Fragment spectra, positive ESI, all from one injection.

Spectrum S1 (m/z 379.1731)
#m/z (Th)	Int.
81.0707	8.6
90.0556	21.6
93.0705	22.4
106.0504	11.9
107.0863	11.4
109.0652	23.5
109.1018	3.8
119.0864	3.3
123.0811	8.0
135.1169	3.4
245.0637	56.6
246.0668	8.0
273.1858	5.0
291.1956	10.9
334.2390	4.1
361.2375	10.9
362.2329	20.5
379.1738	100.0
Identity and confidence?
Likely formula C18H28O7 ([M+Na]+, ion C18H28NaO7+). tR 15.8 min.
Peak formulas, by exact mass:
- m/z 379.1738 C18H28NaO7+ (precursor)
- m/z 245.0637 C8H14NaO7+
- m/z 135.1169 C10H15+
- m/z 123.0811 C8H11O+
- m/z 119.0864 C9H11+
- m/z 109.1018 C8H13+
- m/z 109.0652 C7H9O+
- m/z 107.0863 C8H11+
- m/z 93.0705 C7H9+
- m/z 81.0707 C6H9+

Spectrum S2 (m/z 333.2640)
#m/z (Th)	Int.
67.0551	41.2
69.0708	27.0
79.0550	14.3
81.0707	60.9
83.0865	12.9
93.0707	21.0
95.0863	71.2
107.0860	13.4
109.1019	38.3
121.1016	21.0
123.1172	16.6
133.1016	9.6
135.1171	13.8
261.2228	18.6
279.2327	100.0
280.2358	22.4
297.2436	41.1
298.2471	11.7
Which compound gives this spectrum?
Likely formula C18H36O5 ([M+H]+, ion C18H37O5+). tR 16.0 min.
Peak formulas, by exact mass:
- m/z 297.2436 C18H33O3+ (2 H2O lost)
- m/z 279.2327 C18H31O2+ (3 H2O lost)
- m/z 261.2228 C18H29O+ (H8O4 lost)
- m/z 135.1171 C10H15+
- m/z 133.1016 C10H13+
- m/z 123.1172 C9H15+
- m/z 121.1016 C9H13+
- m/z 109.1019 C8H13+
- m/z 107.0860 C8H11+
- m/z 95.0863 C7H11+
- m/z 93.0707 C7H9+
- m/z 83.0865 C6H11+
- m/z 81.0707 C6H9+
- m/z 79.0550 C6H7+
- m/z 69.0708 C5H9+
- m/z 67.0551 C5H7+
Ranked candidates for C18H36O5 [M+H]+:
- 0.05 CCCCCC(O)C(O)CC(O)CCCCCCCCC(=O)O (in silico)
- 0.04 9,10,13-trihydroxystearic acid, CCCCCC(O)CCC(O)C(O)CCCCCCCC(=O)O
- 0.03 9,12,13-trihydroxyoctadecanoic acid, CCCCCC(O)C(O)CCC(O)CCCCCCCC(=O)O (in silico)
- 0.88 something else

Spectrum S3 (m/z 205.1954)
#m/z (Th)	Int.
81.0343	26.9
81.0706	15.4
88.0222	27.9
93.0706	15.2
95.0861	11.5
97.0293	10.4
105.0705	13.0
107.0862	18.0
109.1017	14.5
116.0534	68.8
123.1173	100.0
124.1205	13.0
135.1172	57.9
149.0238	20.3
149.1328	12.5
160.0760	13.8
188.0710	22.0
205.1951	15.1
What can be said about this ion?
Ion formula C15H25+; adduct and structure open. tR 15.7 min.
Peak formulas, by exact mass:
- m/z 205.1951 C15H25+ (precursor)
- m/z 149.1328 C11H17+ (C4H8 lost)
- m/z 135.1172 C10H15+ (C5H10 lost)
- m/z 123.1173 C9H15+ (C6H10 lost)
- m/z 109.1017 C8H13+ (C7H12 lost)
- m/z 107.0862 C8H11+ (C7H14 lost)
- m/z 105.0705 C8H9+
- m/z 95.0861 C7H11+
- m/z 93.0706 C7H9+
- m/z 81.0706 C6H9+

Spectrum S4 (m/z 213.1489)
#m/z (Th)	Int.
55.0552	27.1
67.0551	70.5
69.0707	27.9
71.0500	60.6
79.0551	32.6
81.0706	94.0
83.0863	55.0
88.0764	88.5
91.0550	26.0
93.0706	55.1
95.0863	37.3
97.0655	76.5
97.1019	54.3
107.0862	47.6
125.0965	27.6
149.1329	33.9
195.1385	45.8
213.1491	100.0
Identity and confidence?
Ion formula C12H21O3+; adduct and structure open. tR 16.1 min.
Peak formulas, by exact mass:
- m/z 213.1491 C12H21O3+ (precursor)
- m/z 195.1385 C12H19O2+ (H2O lost)
- m/z 149.1329 C11H17+ (CH2O2 + H2O lost)
- m/z 125.0965 C8H13O+ (C4H8O2 lost)
- m/z 107.0862 C8H11+
- m/z 97.1019 C7H13+
- m/z 97.0655 C6H9O+
- m/z 95.0863 C7H11+
- m/z 93.0706 C7H9+
- m/z 91.0550 C7H7+
- m/z 83.0863 C6H11+
- m/z 81.0706 C6H9+
- m/z 79.0551 C6H7+
- m/z 71.0500 C4H7O+
- m/z 69.0707 C5H9+
- m/z 67.0551 C5H7+
- m/z 55.0552 C4H7+

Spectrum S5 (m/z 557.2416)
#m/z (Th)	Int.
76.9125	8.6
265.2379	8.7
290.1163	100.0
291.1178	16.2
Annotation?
Ion formula C34H34N2NaO4+; adduct and structure open. Another ion of the same compound would help confirm this. tR 15.7 min.
Peak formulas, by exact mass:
- m/z 290.1163 C17H17NNaO2+

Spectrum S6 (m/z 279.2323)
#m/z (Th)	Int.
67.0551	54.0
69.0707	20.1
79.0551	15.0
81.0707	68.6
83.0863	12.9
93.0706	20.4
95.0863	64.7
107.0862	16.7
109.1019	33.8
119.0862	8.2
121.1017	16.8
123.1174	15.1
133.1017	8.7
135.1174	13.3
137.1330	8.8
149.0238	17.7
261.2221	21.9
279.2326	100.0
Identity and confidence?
Ion formula C18H31O2+; adduct and structure open. tR 16.0 min.
Peak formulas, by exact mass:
- m/z 279.2326 C18H31O2+ (precursor)
- m/z 261.2221 C18H29O+ (H2O lost)
- m/z 137.1330 C10H17+
- m/z 135.1174 C10H15+
- m/z 133.1017 C10H13+
- m/z 123.1174 C9H15+
- m/z 121.1017 C9H13+
- m/z 119.0862 C9H11+
- m/z 109.1019 C8H13+
- m/z 107.0862 C8H11+
- m/z 95.0863 C7H11+
- m/z 93.0706 C7H9+
- m/z 83.0863 C6H11+
- m/z 81.0707 C6H9+
- m/z 79.0551 C6H7+
- m/z 69.0707 C5H9+
- m/z 67.0551 C5H7+

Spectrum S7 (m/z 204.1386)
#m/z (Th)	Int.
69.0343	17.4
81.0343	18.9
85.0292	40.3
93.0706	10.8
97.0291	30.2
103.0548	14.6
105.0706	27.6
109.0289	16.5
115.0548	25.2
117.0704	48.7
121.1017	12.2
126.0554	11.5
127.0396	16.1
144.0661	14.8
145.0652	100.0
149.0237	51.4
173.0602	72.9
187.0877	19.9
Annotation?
Ion formula C13H18NO+; adduct and structure open. tR 15.6 min.
Peak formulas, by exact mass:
- m/z 145.0652 C10H9O+ (C3H9N lost)
- m/z 121.1017 C9H13+ (C4H5NO lost)
- m/z 117.0704 C9H9+ (C4H9NO lost)
- m/z 115.0548 C9H7+ (C4H11NO lost)
- m/z 105.0706 C8H9+ (C5H9NO lost)
- m/z 103.0548 C8H7+
- m/z 93.0706 C7H9+
- m/z 81.0343 C5H5O+
- m/z 69.0343 C4H5O+

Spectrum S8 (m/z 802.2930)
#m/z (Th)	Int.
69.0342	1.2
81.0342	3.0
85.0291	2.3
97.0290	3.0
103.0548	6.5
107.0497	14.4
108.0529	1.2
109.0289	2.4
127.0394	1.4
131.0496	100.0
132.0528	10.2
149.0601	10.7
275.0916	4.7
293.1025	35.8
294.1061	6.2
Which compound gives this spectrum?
Likely formula C39H44O17 ([M+NH4]+, ion C39H48NO17+). tR 15.7 min.
Peak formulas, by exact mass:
- m/z 293.1025 C15H17O6+
- m/z 149.0601 C9H9O2+
- m/z 131.0496 C9H7O+
- m/z 107.0497 C7H7O+
- m/z 103.0548 C8H7+

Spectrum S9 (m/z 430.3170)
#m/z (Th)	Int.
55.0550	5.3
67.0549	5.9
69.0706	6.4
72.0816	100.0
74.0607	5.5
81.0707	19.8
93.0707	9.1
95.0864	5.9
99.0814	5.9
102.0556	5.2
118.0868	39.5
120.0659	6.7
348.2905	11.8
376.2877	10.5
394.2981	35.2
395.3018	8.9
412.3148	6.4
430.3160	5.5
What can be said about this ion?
Likely formula C23H43NO6 ([M+H]+, ion C23H44NO6+). tR 16.0 min.
Peak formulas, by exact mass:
- m/z 430.3160 C23H44NO6+ (precursor)
- m/z 394.2981 C23H40NO4+ (2 H2O lost)
- m/z 376.2877 C23H38NO3+ (3 H2O lost)
- m/z 348.2905 C22H38NO2+ (CH6O4 lost)
- m/z 120.0659 C4H10NO3+
- m/z 118.0868 C5H12NO2+
- m/z 102.0556 C4H8NO2+
- m/z 99.0814 C6H11O+
- m/z 95.0864 C7H11+
- m/z 93.0707 C7H9+
- m/z 81.0707 C6H9+
- m/z 74.0607 C3H8NO+
- m/z 72.0816 C4H10N+
- m/z 69.0706 C5H9+
- m/z 67.0549 C5H7+
- m/z 55.0550 C4H7+

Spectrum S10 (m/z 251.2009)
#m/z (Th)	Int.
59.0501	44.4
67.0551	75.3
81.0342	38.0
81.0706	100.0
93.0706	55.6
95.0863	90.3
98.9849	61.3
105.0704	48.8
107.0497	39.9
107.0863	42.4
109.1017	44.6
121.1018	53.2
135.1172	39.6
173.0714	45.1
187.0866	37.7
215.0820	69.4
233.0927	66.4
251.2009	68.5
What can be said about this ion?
Ion formula C16H27O2+; adduct and structure open. tR 16.1 min.
Peak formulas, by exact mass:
- m/z 251.2009 C16H27O2+ (precursor)
- m/z 135.1172 C10H15+
- m/z 121.1018 C9H13+
- m/z 109.1017 C8H13+
- m/z 107.0863 C8H11+
- m/z 107.0497 C7H7O+
- m/z 105.0704 C8H9+
- m/z 95.0863 C7H11+
- m/z 93.0706 C7H9+
- m/z 81.0706 C6H9+
- m/z 81.0342 C5H5O+
- m/z 67.0551 C5H7+
- m/z 59.0501 C3H7O+

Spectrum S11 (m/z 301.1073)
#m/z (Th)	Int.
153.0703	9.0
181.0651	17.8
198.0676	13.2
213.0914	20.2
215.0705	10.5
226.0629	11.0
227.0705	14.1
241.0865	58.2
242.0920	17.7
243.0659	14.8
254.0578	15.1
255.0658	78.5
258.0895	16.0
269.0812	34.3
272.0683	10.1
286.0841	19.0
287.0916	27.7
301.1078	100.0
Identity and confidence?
Ion formula C17H17O5+; adduct and structure open. tR 15.9 min.
Peak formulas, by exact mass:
- m/z 301.1078 C17H17O5+ (precursor)
- m/z 286.0841 C16H14O5+•
- m/z 258.0895 C15H14O4+•
- m/z 255.0658 C15H11O4+ (C2H6O lost)
- m/z 254.0578 C15H10O4+•
- m/z 243.0659 C14H11O4+ (C3H6O lost)
- m/z 241.0865 C15H13O3+ (C2H4O2 lost)
- m/z 227.0705 C14H11O3+ (C3H6O2 lost)
- m/z 226.0629 C14H10O3+•
- m/z 215.0705 C13H11O3+ (C4H6O2 lost)
- m/z 213.0914 C14H13O2+ (C3H4O3 lost)
- m/z 198.0676 C13H10O2+•
- m/z 181.0651 C13H9O+
- m/z 153.0703 C12H9+

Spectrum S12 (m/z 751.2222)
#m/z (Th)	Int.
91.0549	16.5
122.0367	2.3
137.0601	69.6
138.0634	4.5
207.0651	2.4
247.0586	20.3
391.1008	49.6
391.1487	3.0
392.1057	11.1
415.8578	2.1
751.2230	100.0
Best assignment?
Likely formula C36H40O16 ([M+Na]+, ion C36H40NaO16+). tR 15.8 min.
Peak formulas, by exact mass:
- m/z 751.2230 C36H40NaO16+ (precursor)
- m/z 391.1008 C17H20NaO9+
- m/z 247.0586 C11H12NaO5+
- m/z 137.0601 C8H9O2+
- m/z 91.0549 C7H7+

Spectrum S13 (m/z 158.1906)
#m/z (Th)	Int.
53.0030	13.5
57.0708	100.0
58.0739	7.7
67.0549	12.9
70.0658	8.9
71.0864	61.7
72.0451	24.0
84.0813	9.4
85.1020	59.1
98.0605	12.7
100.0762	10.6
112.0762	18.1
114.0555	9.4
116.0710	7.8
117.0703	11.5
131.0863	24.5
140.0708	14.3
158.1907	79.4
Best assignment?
Ion formula C10H24N+; adduct and structure open. Likely class: Organonitrogen compounds. tR 16.0 min.
Peak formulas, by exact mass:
- m/z 158.1907 C10H24N+ (precursor)
- m/z 85.1020 C6H13+ (C4H11N lost)
- m/z 71.0864 C5H11+ (C5H13N lost)
- m/z 57.0708 C4H9+

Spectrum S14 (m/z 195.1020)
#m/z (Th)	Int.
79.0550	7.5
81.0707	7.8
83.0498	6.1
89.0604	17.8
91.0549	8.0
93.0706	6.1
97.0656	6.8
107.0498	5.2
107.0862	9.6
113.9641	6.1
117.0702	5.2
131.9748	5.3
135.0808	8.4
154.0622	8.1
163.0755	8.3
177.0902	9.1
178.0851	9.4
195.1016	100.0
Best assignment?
Ion formula C11H15O3+; adduct and structure open. tR 16.1 min.
Peak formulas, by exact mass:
- m/z 195.1016 C11H15O3+ (precursor)
- m/z 163.0755 C10H11O2+ (CH4O lost)
- m/z 135.0808 C9H11O+ (C2H4O2 lost)
- m/z 117.0702 C9H9+ (C2H6O3 lost)
- m/z 107.0862 C8H11+ (C3H4O3 lost)
- m/z 107.0498 C7H7O+ (C4H8O2 lost)
- m/z 97.0656 C6H9O+ (C5H6O2 lost)
- m/z 93.0706 C7H9+
- m/z 91.0549 C7H7+
- m/z 83.0498 C5H7O+
- m/z 81.0707 C6H9+
- m/z 79.0550 C6H7+
Ranked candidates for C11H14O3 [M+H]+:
- 0.19 COC(=O)C1=CC(=O)C2CCCCC12
- 0.11 Dehydrololiolide, (R)-, CC1(C)CC(=O)CC2(C)OC(=O)C=C12
- 0.05 5-[(E)-but-1-enyl]-4-methoxy-6-methylpyran-2-one, CCC=Cc1c(OC)cc(=O)oc1C
- 0.65 something else

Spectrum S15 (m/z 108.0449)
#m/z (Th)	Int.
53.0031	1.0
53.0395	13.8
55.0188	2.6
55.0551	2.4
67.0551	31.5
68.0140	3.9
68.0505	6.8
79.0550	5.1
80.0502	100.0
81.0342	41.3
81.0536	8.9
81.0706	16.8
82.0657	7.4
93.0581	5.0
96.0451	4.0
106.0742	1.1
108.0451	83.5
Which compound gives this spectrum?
Ion formula C6H6NO+; adduct and structure open. tR 16.0 min.
Peak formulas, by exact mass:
- m/z 108.0451 C6H6NO+ (precursor)
- m/z 81.0342 C5H5O+ (HCN lost)
- m/z 80.0502 C5H6N+ (CO lost)
- m/z 53.0395 C4H5+ (C2HNO lost)
Ranked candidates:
- 0.06 3-amino-4-hydroxycyclohexa-2,5-dien-1-one, NC1=CC(=O)C=CC1O as [M+H-H2O]+
- 0.05 Pyridine-3-carbaldehyde, O=Cc1cccnc1 as [M+H]+
- 0.89 something else

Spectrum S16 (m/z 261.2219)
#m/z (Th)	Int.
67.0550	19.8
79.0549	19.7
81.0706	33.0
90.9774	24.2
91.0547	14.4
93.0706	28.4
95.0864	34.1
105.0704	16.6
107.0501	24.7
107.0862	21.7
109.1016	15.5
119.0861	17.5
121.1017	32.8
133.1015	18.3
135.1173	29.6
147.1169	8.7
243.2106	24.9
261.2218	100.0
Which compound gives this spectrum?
Ion formula C18H29O+; adduct and structure open. tR 16.0 min.
Peak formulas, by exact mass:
- m/z 261.2218 C18H29O+ (precursor)
- m/z 147.1169 C11H15+
- m/z 135.1173 C10H15+
- m/z 133.1015 C10H13+
- m/z 121.1017 C9H13+
- m/z 119.0861 C9H11+
- m/z 109.1016 C8H13+
- m/z 107.0862 C8H11+
- m/z 107.0501 C7H7O+
- m/z 105.0704 C8H9+
- m/z 95.0864 C7H11+
- m/z 93.0706 C7H9+
- m/z 91.0547 C7H7+
- m/z 81.0706 C6H9+
- m/z 79.0549 C6H7+
- m/z 67.0550 C5H7+

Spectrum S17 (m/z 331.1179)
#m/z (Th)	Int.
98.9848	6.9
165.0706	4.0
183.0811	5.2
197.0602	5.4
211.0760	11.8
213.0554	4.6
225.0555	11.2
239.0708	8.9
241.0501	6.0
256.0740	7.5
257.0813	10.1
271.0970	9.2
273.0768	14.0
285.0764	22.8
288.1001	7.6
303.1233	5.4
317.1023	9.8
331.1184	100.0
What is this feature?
Ion formula C18H19O6+; adduct and structure open. tR 15.9 min.
Peak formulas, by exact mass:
- m/z 331.1184 C18H19O6+ (precursor)
- m/z 303.1233 C17H19O5+ (CO lost)
- m/z 288.1001 C16H16O5+•
- m/z 285.0764 C16H13O5+ (C2H6O lost)
- m/z 273.0768 C15H13O5+ (C3H6O lost)
- m/z 271.0970 C16H15O4+ (C2H4O2 lost)
- m/z 257.0813 C15H13O4+ (C3H6O2 lost)
- m/z 256.0740 C15H12O4+•
- m/z 241.0501 C14H9O4+ (C4H10O2 lost)
- m/z 239.0708 C15H11O3+ (C3H8O3 lost)
- m/z 225.0555 C14H9O3+
- m/z 213.0554 C13H9O3+
- m/z 211.0760 C14H11O2+
- m/z 197.0602 C13H9O2+
- m/z 183.0811 C13H11O+
- m/z 165.0706 C13H9+

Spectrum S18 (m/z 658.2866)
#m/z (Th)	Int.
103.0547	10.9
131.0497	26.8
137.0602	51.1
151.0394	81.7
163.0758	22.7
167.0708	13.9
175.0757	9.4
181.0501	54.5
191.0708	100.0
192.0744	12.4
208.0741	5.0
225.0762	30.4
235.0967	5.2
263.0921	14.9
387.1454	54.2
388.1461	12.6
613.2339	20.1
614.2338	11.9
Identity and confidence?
Likely formula C34H40O12 ([M+NH4]+, ion C34H44NO12+). Likely class: Furanoid lignans. tR 15.6 min.
Peak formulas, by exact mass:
- m/z 387.1454 C21H23O7+
- m/z 263.0921 C14H15O5+
- m/z 235.0967 C13H15O4+
- m/z 225.0762 C11H13O5+
- m/z 191.0708 C11H11O3+
- m/z 181.0501 C9H9O4+
- m/z 175.0757 C11H11O2+
- m/z 167.0708 C9H11O3+
- m/z 163.0758 C10H11O2+
- m/z 151.0394 C8H7O3+
- m/z 137.0602 C8H9O2+
- m/z 131.0497 C9H7O+
- m/z 103.0547 C8H7+

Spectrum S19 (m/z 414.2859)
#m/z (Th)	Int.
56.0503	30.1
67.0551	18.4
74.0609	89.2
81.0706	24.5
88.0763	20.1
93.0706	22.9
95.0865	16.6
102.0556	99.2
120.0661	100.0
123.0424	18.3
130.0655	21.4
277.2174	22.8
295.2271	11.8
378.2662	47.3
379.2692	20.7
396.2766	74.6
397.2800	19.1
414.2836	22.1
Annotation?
Likely formula C22H39NO6 ([M+H]+, ion C22H40NO6+). tR 16.0 min.
Peak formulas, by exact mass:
- m/z 414.2836 C22H40NO6+ (precursor)
- m/z 396.2766 C22H38NO5+ (H2O lost)
- m/z 378.2662 C22H36NO4+ (2 H2O lost)
- m/z 277.2174 C18H29O2+
- m/z 130.0655 C9H8N+
- m/z 120.0661 C4H10NO3+
- m/z 102.0556 C4H8NO2+
- m/z 95.0865 C7H11+
- m/z 93.0706 C7H9+
- m/z 88.0763 C4H10NO+
- m/z 81.0706 C6H9+
- m/z 74.0609 C3H8NO+
- m/z 67.0551 C5H7+
- m/z 56.0503 C3H6N+

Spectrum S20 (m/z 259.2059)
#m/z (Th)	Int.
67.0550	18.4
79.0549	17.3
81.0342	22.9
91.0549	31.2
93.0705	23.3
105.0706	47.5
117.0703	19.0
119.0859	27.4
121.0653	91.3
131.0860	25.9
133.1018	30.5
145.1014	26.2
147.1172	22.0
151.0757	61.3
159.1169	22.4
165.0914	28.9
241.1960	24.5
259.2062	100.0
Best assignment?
Ion formula C18H27O+; adduct and structure open. tR 15.6 min.
Peak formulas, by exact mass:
- m/z 259.2062 C18H27O+ (precursor)
- m/z 241.1960 C18H25+ (H2O lost)
- m/z 159.1169 C12H15+
- m/z 147.1172 C11H15+
- m/z 145.1014 C11H13+
- m/z 133.1018 C10H13+
- m/z 131.0860 C10H11+
- m/z 121.0653 C8H9O+
- m/z 119.0859 C9H11+
- m/z 117.0703 C9H9+
- m/z 105.0706 C8H9+
- m/z 93.0705 C7H9+
- m/z 91.0549 C7H7+
- m/z 81.0342 C5H5O+
- m/z 79.0549 C6H7+
- m/z 67.0550 C5H7+

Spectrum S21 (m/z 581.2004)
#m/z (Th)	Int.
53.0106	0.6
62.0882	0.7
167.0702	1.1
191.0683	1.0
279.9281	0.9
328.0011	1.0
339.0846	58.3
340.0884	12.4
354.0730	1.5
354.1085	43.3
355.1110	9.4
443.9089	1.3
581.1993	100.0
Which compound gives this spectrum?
Likely formula C29H34O11 ([M+Na]+, ion C29H34NaO11+). tR 16.0 min.
Peak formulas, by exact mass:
- m/z 581.1993 C29H34NaO11+ (precursor)
- m/z 354.1085 C18H19NaO6+•
- m/z 339.0846 C17H16NaO6+

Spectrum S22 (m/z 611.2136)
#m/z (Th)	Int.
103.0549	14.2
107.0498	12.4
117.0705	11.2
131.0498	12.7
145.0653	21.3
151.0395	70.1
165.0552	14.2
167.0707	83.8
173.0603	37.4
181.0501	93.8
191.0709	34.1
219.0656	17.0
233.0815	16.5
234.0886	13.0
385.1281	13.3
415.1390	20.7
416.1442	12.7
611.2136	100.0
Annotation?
Ion formula C32H35O12+; adduct and structure open. tR 16.0 min.
Peak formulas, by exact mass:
- m/z 611.2136 C32H35O12+ (precursor)
- m/z 233.0815 C13H13O4+
- m/z 219.0656 C12H11O4+
- m/z 191.0709 C11H11O3+
- m/z 181.0501 C9H9O4+
- m/z 173.0603 C11H9O2+
- m/z 167.0707 C9H11O3+
- m/z 165.0552 C9H9O3+
- m/z 151.0395 C8H7O3+
- m/z 145.0653 C10H9O+
- m/z 131.0498 C9H7O+
- m/z 117.0705 C9H9+
- m/z 107.0498 C7H7O+
- m/z 103.0549 C8H7+

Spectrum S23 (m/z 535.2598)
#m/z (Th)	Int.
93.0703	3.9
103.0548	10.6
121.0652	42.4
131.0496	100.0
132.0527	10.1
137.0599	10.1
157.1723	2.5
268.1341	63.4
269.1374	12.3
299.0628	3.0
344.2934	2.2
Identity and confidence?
Ion formula C34H35N2O4+; adduct and structure open. tR 15.7 min.
Peak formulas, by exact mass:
- m/z 268.1341 C17H18NO2+
- m/z 137.0599 C8H9O2+
- m/z 131.0496 C9H7O+
- m/z 121.0652 C8H9O+
- m/z 103.0548 C8H7+

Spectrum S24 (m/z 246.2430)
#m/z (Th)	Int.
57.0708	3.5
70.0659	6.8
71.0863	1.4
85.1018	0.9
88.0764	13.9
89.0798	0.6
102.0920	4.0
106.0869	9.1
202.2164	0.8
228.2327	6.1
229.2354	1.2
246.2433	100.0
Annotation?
Ion formula C14H32NO2+; adduct and structure open. tR 15.8 min.
Peak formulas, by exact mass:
- m/z 246.2433 C14H32NO2+ (precursor)
- m/z 228.2327 C14H30NO+ (H2O lost)
- m/z 85.1018 C6H13+
- m/z 71.0863 C5H11+
- m/z 57.0708 C4H9+

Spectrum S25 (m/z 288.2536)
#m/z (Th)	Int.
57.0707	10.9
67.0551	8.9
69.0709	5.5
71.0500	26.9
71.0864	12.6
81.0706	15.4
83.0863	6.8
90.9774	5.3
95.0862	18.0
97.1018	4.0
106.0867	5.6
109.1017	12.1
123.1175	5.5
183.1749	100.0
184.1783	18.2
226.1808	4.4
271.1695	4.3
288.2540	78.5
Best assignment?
Ion formula C16H34NO3+; adduct and structure open. tR 15.8 min.
Peak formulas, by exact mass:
- m/z 288.2540 C16H34NO3+ (precursor)
- m/z 226.1808 C13H24NO2+ (C3H10O lost)
- m/z 183.1749 C12H23O+
- m/z 123.1175 C9H15+
- m/z 109.1017 C8H13+
- m/z 106.0867 C4H12NO2+
- m/z 95.0862 C7H11+
- m/z 83.0863 C6H11+
- m/z 81.0706 C6H9+
- m/z 71.0864 C5H11+
- m/z 71.0500 C4H7O+
- m/z 69.0709 C5H9+
- m/z 67.0551 C5H7+
- m/z 57.0707 C4H9+

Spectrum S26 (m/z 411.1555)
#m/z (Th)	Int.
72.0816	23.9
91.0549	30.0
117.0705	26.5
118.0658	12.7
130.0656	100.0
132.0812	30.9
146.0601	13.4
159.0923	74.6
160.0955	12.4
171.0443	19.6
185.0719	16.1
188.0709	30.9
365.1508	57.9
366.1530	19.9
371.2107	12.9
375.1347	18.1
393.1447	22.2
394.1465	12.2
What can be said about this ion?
Ion formula C22H23N2O6+; adduct and structure open. tR 16.0 min.
Peak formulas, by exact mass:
- m/z 375.1347 C22H19N2O4+ (2 H2O lost)
- m/z 365.1508 C21H21N2O4+ (CH2O2 lost)
- m/z 188.0709 C11H10NO2+
- m/z 185.0719 C11H9N2O+
- m/z 171.0443 C11H7O2+
- m/z 159.0923 C10H11N2+
- m/z 146.0601 C9H8NO+
- m/z 132.0812 C9H10N+
- m/z 130.0656 C9H8N+
- m/z 118.0658 C8H8N+
- m/z 117.0705 C9H9+
- m/z 91.0549 C7H7+
- m/z 72.0816 C4H10N+

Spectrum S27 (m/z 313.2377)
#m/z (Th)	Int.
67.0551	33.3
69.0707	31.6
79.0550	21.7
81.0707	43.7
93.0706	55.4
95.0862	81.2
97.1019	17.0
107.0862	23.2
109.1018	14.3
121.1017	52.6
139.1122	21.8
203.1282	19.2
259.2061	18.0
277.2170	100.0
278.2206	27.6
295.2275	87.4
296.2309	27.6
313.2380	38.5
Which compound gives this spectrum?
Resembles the [M+H-H2O]+ spectrum of FA 18:2;O3 (m/z 311.2217); the precursor differs by +H2. Ion formula C18H33O4+. Treat the relationship as a lead only. tR 15.9 min.
Peak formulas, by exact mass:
- m/z 313.2380 C18H33O4+ (precursor)
- m/z 295.2275 C18H31O3+ (H2O lost)
- m/z 277.2170 C18H29O2+ (2 H2O lost)
- m/z 259.2061 C18H27O+ (3 H2O lost)
- m/z 139.1122 C9H15O+
- m/z 121.1017 C9H13+
- m/z 109.1018 C8H13+
- m/z 107.0862 C8H11+
- m/z 97.1019 C7H13+
- m/z 95.0862 C7H11+
- m/z 93.0706 C7H9+
- m/z 81.0707 C6H9+
- m/z 79.0550 C6H7+
- m/z 69.0707 C5H9+
- m/z 67.0551 C5H7+

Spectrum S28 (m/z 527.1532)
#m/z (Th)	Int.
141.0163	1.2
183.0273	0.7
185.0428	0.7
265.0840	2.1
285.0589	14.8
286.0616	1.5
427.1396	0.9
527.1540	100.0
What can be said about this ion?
Likely formula C25H28O11 ([M+Na]+, ion C25H28NaO11+). tR 15.7 min.
Peak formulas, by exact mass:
- m/z 527.1540 C25H28NaO11+ (precursor)
- m/z 285.0589 C10H14NaO8+
- m/z 265.0840 C15H14NaO3+
- m/z 185.0428 C6H10NaO5+
- m/z 183.0273 C6H8NaO5+
- m/z 141.0163 C4H6NaO4+

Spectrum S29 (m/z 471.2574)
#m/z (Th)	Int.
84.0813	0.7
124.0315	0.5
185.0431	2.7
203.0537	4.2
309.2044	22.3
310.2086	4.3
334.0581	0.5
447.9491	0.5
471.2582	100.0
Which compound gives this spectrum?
Likely formula C22H40O9 ([M+Na]+, ion C22H40NaO9+). tR 16.1 min.
Peak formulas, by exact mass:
- m/z 471.2582 C22H40NaO9+ (precursor)
- m/z 309.2044 C16H30NaO4+
- m/z 203.0537 C6H12NaO6+
- m/z 185.0431 C6H10NaO5+

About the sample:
Organism or sample type: Cyrtopodium glutiniferum
MS platform: Q Exactive Plus
Preparation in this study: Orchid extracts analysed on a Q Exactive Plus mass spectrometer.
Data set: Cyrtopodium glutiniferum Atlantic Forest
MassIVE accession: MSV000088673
